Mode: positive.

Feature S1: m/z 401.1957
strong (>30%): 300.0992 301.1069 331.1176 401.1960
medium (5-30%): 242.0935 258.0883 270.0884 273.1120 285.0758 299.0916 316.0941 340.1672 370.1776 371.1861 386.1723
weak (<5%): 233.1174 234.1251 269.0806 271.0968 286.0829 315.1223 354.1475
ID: [M+H]+ of Schisandrin B (C23H28O6); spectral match. COc1cc2c(c(OC)c1OC)-c1c(cc3c(c1OC)OCO3)CC(C)C(C)C2. (Phenylpropanoids and polyketides / Tannins). RT 862 s.
Peak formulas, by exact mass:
- 233.1174 = C14H17O3+
- 271.0968 = C16H15O4+
- 273.1120 = C16H17O4+
- 285.0758 = C16H13O5+
- 299.0916 = C17H15O5+
- 300.0992 = C17H16O5+•
- 301.1069 = C17H17O5+
- 315.1223 = C18H19O5+
- 331.1176 = C18H19O6+
- 370.1776 = C22H26O5+•
- 371.1861 = C22H27O5+
- 386.1723 = C22H26O6+•
- 401.1960 = C23H29O6+ (precursor)

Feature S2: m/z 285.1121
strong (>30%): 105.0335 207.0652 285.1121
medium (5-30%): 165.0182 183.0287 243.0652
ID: Likely formula C17H16O4 ([M+H]+, ion C17H17O4+). Likely class: Benzene and substituted derivatives. RT 864 s.
Peak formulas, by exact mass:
- 105.0335 = C7H5O+
- 165.0182 = C8H5O4+
- 207.0652 = C11H11O4+
- 243.0652 = C14H11O4+
- 285.1121 = C17H17O4+ (precursor)

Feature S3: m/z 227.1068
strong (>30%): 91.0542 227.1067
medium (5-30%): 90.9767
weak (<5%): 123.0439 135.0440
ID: Tentative composition C15H15O2+. RT 897 s.
Peak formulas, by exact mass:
- 91.0542 = C7H7+
- 135.0440 = C8H7O2+
- 227.1067 = C15H15O2+ (precursor)

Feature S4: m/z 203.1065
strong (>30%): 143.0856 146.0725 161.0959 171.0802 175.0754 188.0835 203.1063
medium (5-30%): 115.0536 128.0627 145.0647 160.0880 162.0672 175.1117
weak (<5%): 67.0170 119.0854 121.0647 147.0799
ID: Ion formula C13H15O2+; adduct and structure open. RT 829 s.
Peak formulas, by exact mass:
- 67.0170 = C4H3O+
- 115.0536 = C9H7+
- 119.0854 = C9H11+
- 121.0647 = C8H9O+
- 128.0627 = C10H8+•
- 143.0856 = C11H11+
- 145.0647 = C10H9O+
- 146.0725 = C10H10O+•
- 147.0799 = C10H11O+
- 160.0880 = C11H12O+•
- 161.0959 = C11H13O+
- 162.0672 = C10H10O2+•
- 171.0802 = C12H11O+
- 175.0754 = C11H11O2+
- 175.1117 = C12H15O+
- 188.0835 = C12H12O2+•
- 203.1063 = C13H15O2+ (precursor)

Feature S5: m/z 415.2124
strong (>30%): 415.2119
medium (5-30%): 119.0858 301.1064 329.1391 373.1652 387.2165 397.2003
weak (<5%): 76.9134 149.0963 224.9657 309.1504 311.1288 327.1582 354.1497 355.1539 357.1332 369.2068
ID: Ion formula C24H31O6+; adduct and structure open. Likely class: Benzopyrans. RT 873 s.
Peak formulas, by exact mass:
- 119.0858 = C9H11+
- 149.0963 = C10H13O+
- 301.1064 = C17H17O5+
- 311.1288 = C19H19O4+
- 327.1582 = C20H23O4+
- 329.1391 = C19H21O5+
- 355.1539 = C21H23O5+
- 357.1332 = C20H21O6+
- 369.2068 = C23H29O4+
- 373.1652 = C21H25O6+
- 387.2165 = C23H31O5+
- 397.2003 = C24H29O5+
- 415.2119 = C24H31O6+ (precursor)

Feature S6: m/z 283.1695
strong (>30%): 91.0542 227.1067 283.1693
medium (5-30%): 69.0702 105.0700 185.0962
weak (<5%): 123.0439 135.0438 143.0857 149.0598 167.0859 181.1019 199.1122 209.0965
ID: Ion formula C19H23O2+; adduct and structure open. Likely class: Stilbenes. RT 896 s.
Peak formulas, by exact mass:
- 69.0702 = C5H9+
- 91.0542 = C7H7+
- 105.0700 = C8H9+
- 181.1019 = C14H13+
- 185.0962 = C13H13O+
- 227.1067 = C15H15O2+
- 283.1693 = C19H23O2+ (precursor)

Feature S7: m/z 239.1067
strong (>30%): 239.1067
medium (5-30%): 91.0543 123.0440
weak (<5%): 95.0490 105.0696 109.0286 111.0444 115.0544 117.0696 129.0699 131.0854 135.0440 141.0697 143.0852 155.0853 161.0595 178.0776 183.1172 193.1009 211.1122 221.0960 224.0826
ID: Ion formula C16H15O2+; adduct and structure open. RT 899 s.
Peak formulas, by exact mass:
- 91.0543 = C7H7+
- 95.0490 = C6H7O+
- 105.0696 = C8H9+
- 109.0286 = C6H5O2+
- 111.0444 = C6H7O2+
- 115.0544 = C9H7+
- 117.0696 = C9H9+
- 123.0440 = C7H7O2+
- 129.0699 = C10H9+
- 131.0854 = C10H11+
- 135.0440 = C8H7O2+
- 141.0697 = C11H9+
- 143.0852 = C11H11+
- 155.0853 = C12H11+
- 161.0595 = C10H9O2+
- 183.1172 = C14H15+
- 193.1009 = C15H13+
- 211.1122 = C15H15O+
- 221.0960 = C16H13O+
- 239.1067 = C16H15O2+ (precursor)

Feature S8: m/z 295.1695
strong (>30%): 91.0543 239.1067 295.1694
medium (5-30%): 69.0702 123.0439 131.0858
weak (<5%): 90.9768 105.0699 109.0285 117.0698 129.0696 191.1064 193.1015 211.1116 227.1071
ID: Ion formula C20H23O2+; adduct and structure open. RT 896 s.
Peak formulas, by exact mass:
- 69.0702 = C5H9+
- 91.0543 = C7H7+
- 123.0439 = C7H7O2+
- 131.0858 = C10H11+
- 239.1067 = C16H15O2+
- 295.1694 = C20H23O2+ (precursor)

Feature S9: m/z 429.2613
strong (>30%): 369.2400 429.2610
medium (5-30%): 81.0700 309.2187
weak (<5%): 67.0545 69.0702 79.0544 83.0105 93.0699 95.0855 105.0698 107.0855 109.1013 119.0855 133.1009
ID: Likely formula C24H38O5 ([M+Na]+, ion C24H38NaO5+). Likely class: Prenol lipids. RT 822 s.
Peak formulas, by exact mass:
- 81.0700 = C6H9+
- 93.0699 = C7H9+
- 105.0698 = C8H9+
- 309.2187 = C20H30NaO+
- 369.2400 = C22H34NaO3+
- 429.2610 = C24H38NaO5+ (precursor)

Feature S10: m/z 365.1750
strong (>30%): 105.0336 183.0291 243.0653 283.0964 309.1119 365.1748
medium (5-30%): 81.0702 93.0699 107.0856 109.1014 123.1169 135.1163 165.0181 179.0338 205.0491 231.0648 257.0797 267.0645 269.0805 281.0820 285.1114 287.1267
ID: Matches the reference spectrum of Clusiacyclol A. Formula C23H24O4, ion [M+H]+, structure C12c3c(cc(O)c(C(=O)c4ccccc4)c3O)OC3(C)CCC(C13)C2(C)C. (Benzenoids > Benzene and substituted derivatives). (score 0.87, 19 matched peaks). RT 879 s.
Peak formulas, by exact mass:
- 81.0702 = C6H9+
- 93.0699 = C7H9+
- 105.0336 = C7H5O+ benzoyl
- 107.0856 = C8H11+
- 109.1014 = C8H13+
- 135.1163 = C10H15+
- 165.0181 = C8H5O4+
- 205.0491 = C11H9O4+
- 231.0648 = C13H11O4+
- 243.0653 = C14H11O4+
- 267.0645 = C16H11O4+
- 269.0805 = C16H13O4+
- 283.0964 = C17H15O4+
- 285.1114 = C17H17O4+
- 287.1267 = C17H19O4+ (piece *C(=O)c1c(O)cc2c(c1O)C1C3C(CCC3(C)O2)C1(C)C)
- 309.1119 = C19H17O4+
- 365.1748 = C23H25O4+ (precursor)

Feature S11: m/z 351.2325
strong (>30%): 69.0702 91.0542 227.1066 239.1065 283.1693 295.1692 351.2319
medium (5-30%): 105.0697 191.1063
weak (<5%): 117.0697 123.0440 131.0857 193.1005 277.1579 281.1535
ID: [M+H]+, C24H30O2, CC(C)=CCc1c(O)cc(CCc2ccccc2)c(CC=C(C)C)c1O, 2,4-bis(3-methylbut-2-enyl)-5-(2-phenylethyl)benzene-1,3-diol [level 2] Stereochemistry is not determined. (Stilbenes). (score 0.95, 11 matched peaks). RT 895 s.
Peak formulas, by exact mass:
- 69.0702 = C5H9+ (piece *CC=C(C)C)
- 91.0542 = C7H7+ benzyl/tropylium
- 105.0697 = C8H9+ (piece *CCc1ccccc1)
- 191.1063 = C12H15O2+
- 227.1066 = C15H15O2+
- 239.1065 = C16H15O2+
- 277.1579 = C20H21O+
- 281.1535 = C19H21O2+
- 283.1693 = C19H23O2+
- 295.1692 = C20H23O2+
- 351.2319 = C24H31O2+ (precursor)

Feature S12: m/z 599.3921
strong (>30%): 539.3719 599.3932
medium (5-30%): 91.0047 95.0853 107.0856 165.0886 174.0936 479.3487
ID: Ion formula C34H56NaO7+; adduct and structure open. RT 839 s.
Peak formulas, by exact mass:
- 95.0853 = C7H11+
- 107.0856 = C8H11+
- 165.0886 = C8H14NaO2+
- 479.3487 = C30H48NaO3+
- 599.3932 = C34H56NaO7+ (precursor)
Possible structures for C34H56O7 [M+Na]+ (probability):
- CC(=O)OC1CC2C(C)(CCC2(O)C2(C)CCC(C(C)(C)O)O2)C2(C)CCC3C(C)(C)C(OC(C)=O)CCC3(C)C12 (0.22)
- C=C1CCC2OC(C)(C)C(O)CCC2(C)C1CCC1C(C)(OC(C)=O)CCC2OC(C)(C)C(OC(C)=O)CCC21C (0.11)
- 1,3-Diacetyl-24-epi-polacandrin, CC(=O)OC1CC(OC(C)=O)C2(C)C(CCC3(C)C2CC(O)C2C(C4(C)CCC(C(C)(C)O)O4)CCC23C)C1(C)C (0.09)
- CC(=O)OC1CC2C3(C)CCC(OC(C)=O)C(C)(C)C3CCC2(C)C2(C)C(O)CC(C3(C)CCC(C(C)(C)O)O3)C12 (in silico) (0.03)
- something else (0.55)

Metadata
Acquired on: Q Exactive
Preparation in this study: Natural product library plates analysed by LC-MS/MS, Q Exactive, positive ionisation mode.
Study design: A library of natural product samples arranged in multi-well plates was profiled by LC-MS/MS in positive mode on a Q Exactive for GNPS spectral library building. No treatment comparison is designed.
Sample metadata: material: natural product library plate; method: Q Exactive, positive mode
Title: NIH NPAC ACONN Natural Products - Q-Exactive - Positive
Accession: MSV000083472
